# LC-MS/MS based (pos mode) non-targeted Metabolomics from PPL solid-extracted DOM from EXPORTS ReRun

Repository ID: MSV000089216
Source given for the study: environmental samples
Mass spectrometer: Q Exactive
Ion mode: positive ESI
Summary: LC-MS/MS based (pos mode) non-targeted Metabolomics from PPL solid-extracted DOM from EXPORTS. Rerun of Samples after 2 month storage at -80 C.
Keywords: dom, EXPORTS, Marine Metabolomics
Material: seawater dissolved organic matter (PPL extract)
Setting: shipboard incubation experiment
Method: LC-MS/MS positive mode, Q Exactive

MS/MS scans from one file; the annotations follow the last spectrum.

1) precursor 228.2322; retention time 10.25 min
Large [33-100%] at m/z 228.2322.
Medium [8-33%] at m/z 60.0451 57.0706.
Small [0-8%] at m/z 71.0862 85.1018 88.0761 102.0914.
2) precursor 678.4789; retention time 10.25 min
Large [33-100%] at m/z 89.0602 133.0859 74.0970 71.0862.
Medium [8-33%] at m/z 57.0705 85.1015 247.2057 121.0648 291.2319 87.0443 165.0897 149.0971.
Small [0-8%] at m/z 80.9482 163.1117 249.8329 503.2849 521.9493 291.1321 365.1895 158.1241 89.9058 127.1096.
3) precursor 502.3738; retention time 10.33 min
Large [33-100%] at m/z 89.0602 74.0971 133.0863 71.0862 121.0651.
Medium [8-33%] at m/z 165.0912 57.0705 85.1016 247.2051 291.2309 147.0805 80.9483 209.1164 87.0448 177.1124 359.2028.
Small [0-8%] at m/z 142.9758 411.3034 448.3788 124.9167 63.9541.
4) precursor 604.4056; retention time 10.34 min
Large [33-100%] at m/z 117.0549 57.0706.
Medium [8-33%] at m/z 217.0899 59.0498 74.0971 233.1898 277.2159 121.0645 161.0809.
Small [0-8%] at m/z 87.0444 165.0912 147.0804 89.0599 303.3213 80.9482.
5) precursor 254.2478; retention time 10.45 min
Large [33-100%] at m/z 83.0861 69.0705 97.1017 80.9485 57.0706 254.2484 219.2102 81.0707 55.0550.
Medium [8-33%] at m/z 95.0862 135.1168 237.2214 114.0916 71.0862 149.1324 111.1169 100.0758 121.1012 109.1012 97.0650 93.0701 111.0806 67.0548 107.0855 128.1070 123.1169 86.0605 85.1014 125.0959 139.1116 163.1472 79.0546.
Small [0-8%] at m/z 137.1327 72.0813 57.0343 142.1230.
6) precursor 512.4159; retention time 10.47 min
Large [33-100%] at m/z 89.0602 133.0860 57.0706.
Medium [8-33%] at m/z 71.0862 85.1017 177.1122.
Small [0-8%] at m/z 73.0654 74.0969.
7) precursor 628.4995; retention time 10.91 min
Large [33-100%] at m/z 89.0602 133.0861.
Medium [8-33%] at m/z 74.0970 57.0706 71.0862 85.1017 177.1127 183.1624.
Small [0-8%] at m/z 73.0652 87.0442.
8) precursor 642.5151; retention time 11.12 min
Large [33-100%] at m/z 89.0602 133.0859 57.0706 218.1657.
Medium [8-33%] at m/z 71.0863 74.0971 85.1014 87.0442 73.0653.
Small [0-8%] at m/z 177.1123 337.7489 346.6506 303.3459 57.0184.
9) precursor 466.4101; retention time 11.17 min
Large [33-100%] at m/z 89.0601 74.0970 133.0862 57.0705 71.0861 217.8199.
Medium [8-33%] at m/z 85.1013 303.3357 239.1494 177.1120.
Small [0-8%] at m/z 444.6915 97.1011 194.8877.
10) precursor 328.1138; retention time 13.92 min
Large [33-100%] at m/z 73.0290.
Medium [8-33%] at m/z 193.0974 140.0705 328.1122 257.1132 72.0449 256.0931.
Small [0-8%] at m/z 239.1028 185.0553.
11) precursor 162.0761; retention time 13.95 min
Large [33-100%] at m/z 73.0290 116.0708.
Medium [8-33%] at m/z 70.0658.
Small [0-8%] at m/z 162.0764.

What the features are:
1 (228.2322): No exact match. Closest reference: 1-Dodecyl-2-pyrrolidinone, CCCCCCCCCCCCN1CCCC1=O ([M+H]+ 254.2478), shifted by -26.0157 (-C2H2). So [M+H]+ of C14H29NO. Likely change: C2H2 fewer. The link is tentative.
Peak assignments: m/z 57.0706 C4H9+; m/z 60.0451 C2H6NO+; m/z 71.0862 C5H11+; m/z 85.1018 C6H13+; m/z 88.0761 C4H10NO+; m/z 102.0914 C5H12NO+; m/z 228.2322 precursor
2 (678.4789): The ion is C35H68NO11+. Likely class: Phenol ethers.
Peak assignments: m/z 57.0705 C4H9+; m/z 71.0862 C5H11+; m/z 85.1015 C6H13+; m/z 87.0443 C4H7O2+; m/z 89.0602 C4H9O2+; m/z 121.0648 C8H9O+; m/z 133.0859 C6H13O3+; m/z 149.0971 C10H13O+; m/z 163.1117 C11H15O+; m/z 247.2057 C17H27O+; m/z 291.2319 C19H31O2+
3 (502.3738): The ion is C27H52NO7+. Likely class: Benzene and substituted derivatives.
Peak assignments: m/z 57.0705 C4H9+; m/z 71.0862 C5H11+; m/z 85.1016 C6H13+; m/z 87.0448 C4H7O2+; m/z 121.0651 C8H9O+; m/z 147.0805 C10H11O+; m/z 165.0912 C10H13O2+
4 (604.4056): The ion is C31H58NO10+.
Peak assignments: m/z 57.0706 C4H9+; m/z 59.0498 C3H7O+; m/z 87.0444 C4H7O2+; m/z 89.0599 C4H9O2+; m/z 117.0549 C5H9O3+; m/z 121.0645 C8H9O+; m/z 147.0804 C10H11O+; m/z 161.0809 C7H13O4+; m/z 165.0912 C10H13O2+; m/z 217.0899 C16H11N+•; m/z 233.1898 C16H25O+
5 (254.2478): The ion is C16H32NO+.
Peak assignments: m/z 55.0550 C4H7+; m/z 57.0343 C3H5O+; m/z 57.0706 C4H9+; m/z 67.0548 C5H7+; m/z 69.0705 C5H9+; m/z 71.0862 C5H11+; m/z 72.0813 C4H10N+; m/z 79.0546 C6H7+; m/z 81.0707 C6H9+; m/z 83.0861 C6H11+; m/z 85.1014 C6H13+; m/z 86.0605 C4H8NO+; m/z 93.0701 C7H9+; m/z 95.0862 C7H11+; m/z 97.0650 C6H9O+; m/z 97.1017 C7H13+; m/z 100.0758 C5H10NO+; m/z 107.0855 C8H11+; m/z 109.1012 C8H13+; m/z 111.0806 C7H11O+; m/z 111.1169 C8H15+; m/z 114.0916 C6H12NO+; m/z 121.1012 C9H13+; m/z 123.1169 C9H15+; m/z 125.0959 C8H13O+; m/z 128.1070 C7H14NO+; m/z 135.1168 C10H15+; m/z 137.1327 C10H17+; m/z 139.1116 C9H15O+; m/z 142.1230 C8H16NO+; m/z 237.2214 C16H29O+ loss of NH3; m/z 254.2484 precursor
6 (512.4159): The ion is C26H58NO8+. Likely class: Organooxygen compounds.
Peak assignments: m/z 57.0706 C4H9+; m/z 71.0862 C5H11+; m/z 73.0654 C4H9O+; m/z 85.1017 C6H13+; m/z 89.0602 C4H9O2+; m/z 133.0860 C6H13O3+; m/z 177.1122 C8H17O4+
7 (628.4995): The ion is C32H70NO10+. Likely class: Organooxygen compounds.
Peak assignments: m/z 57.0706 C4H9+; m/z 71.0862 C5H11+; m/z 73.0652 C4H9O+; m/z 85.1017 C6H13+; m/z 87.0442 C4H7O2+; m/z 89.0602 C4H9O2+; m/z 133.0861 C6H13O3+; m/z 177.1127 C8H17O4+
8 (642.5151): The ion is C33H72NO10+. Likely class: Organooxygen compounds.
Peak assignments: m/z 57.0706 C4H9+; m/z 71.0863 C5H11+; m/z 73.0653 C4H9O+; m/z 85.1014 C6H13+; m/z 87.0442 C4H7O2+; m/z 89.0602 C4H9O2+; m/z 133.0859 C6H13O3+; m/z 177.1123 C8H17O4+
9 (466.4101): The ion is C25H56NO6+. Likely class: Organooxygen compounds.
Peak assignments: m/z 57.0705 C4H9+; m/z 71.0861 C5H11+; m/z 85.1013 C6H13+; m/z 97.1011 C7H13+; m/z 239.1494 C10H23O6+
10 (328.1138): Ion C13H18N3O7+; neutral C13H17N3O7, RDBE 7; structure open.
Peak assignments: m/z 72.0449 C3H6NO+; m/z 73.0290 C3H5O2+; m/z 140.0705 C7H10NO2+; m/z 185.0553 C7H9N2O4+; m/z 193.0974 C10H13N2O2+; m/z 239.1028 C11H15N2O4+ loss of C2H3NO3; m/z 256.0931 C10H14N3O5+ loss of C3H4O2; m/z 257.1132 C11H17N2O5+ loss of C2HNO2; m/z 328.1122 precursor
11 (162.0761): The ion is C6H12NO4+.
Peak assignments: m/z 70.0658 C4H8N+ loss of C2H4O4; m/z 73.0290 C3H5O2+ loss of C3H7NO2; m/z 116.0708 C5H10NO2+ loss of CH2O2; m/z 162.0764 precursor
